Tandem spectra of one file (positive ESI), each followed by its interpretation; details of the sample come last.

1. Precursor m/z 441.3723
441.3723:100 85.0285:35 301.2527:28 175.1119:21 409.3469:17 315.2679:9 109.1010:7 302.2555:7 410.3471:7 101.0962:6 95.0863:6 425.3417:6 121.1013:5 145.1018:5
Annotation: Ion formula C30H49O2+; adduct and structure open. RT = 14.1 min.
Annotated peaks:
85.0285 C4H5O2+
95.0863 C7H11+
101.0962 C6H13O+
109.1010 C8H13+
121.1013 C9H13+
145.1018 C11H13+
175.1119 C12H15O+
301.2527 C21H33O+
315.2679 C22H35O+
409.3469 C29H45O+ (CH4O lost)
425.3417 C29H45O2+ (CH4 lost)
441.3723 C30H49O2+ precursor

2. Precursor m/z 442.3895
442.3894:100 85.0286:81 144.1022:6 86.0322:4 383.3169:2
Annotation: Ion formula C26H52NO4+; adduct and structure open. RT = 13.8 min.
Annotated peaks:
85.0286 C4H5O2+
144.1022 C7H14NO2+
442.3894 C26H52NO4+ precursor

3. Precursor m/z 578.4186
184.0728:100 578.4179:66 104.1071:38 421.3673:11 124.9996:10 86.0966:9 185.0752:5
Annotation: [M+H]+ of LPC 22:1, C30H60NO7P (rule-based lipid annotation). The chain is known only by its carbons and double bonds. RT = 13.7 min.
Annotated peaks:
86.0966 C5H12N+
104.1071 C5H14NO+
124.9996 C2H6O4P+
184.0728 C5H15NO4P+
421.3673 C27H49O3+
578.4179 C30H61NO7P+ precursor

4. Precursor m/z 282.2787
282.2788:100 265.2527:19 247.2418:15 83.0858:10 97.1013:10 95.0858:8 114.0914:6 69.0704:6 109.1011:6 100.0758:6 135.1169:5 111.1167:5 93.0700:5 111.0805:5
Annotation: Ion formula C18H36NO+; adduct and structure open. Class: Fatty Acyls. RT = 14.0 min.
Annotated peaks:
69.0704 C5H9+
83.0858 C6H11+
93.0700 C7H9+
95.0858 C7H11+
97.1013 C7H13+
100.0758 C5H10NO+
109.1011 C8H13+
111.0805 C7H11O+
111.1167 C8H15+
114.0914 C6H12NO+
135.1169 C10H15+
247.2418 C18H31+ (H2O + NH3 lost)
265.2527 C18H33O+ (NH3 lost)
282.2788 C18H36NO+ precursor

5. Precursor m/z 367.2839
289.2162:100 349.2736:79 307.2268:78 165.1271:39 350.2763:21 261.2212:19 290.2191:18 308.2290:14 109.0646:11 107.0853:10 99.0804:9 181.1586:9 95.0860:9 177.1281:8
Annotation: Ion formula C22H39O4+; adduct and structure open. RT = 14.1 min.
Annotated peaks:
95.0860 C7H11+
99.0804 C6H11O+
107.0853 C8H11+
109.0646 C7H9O+
165.1271 C11H17O+
177.1281 C12H17O+
181.1586 C12H21O+
261.2212 C18H29O+
289.2162 C19H29O2+ (C3H10O2 lost)
307.2268 C19H31O3+ (C3H8O lost)
349.2736 C22H37O3+ (H2O lost)

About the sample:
Organism: Pseudoceratina (sponge)
Preparation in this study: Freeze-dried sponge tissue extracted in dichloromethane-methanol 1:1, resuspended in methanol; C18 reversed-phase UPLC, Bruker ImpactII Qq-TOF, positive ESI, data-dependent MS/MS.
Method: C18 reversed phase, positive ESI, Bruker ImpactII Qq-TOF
Material: frozen sponge tissue
Extract: dichloromethane-methanol (1:1)
Project: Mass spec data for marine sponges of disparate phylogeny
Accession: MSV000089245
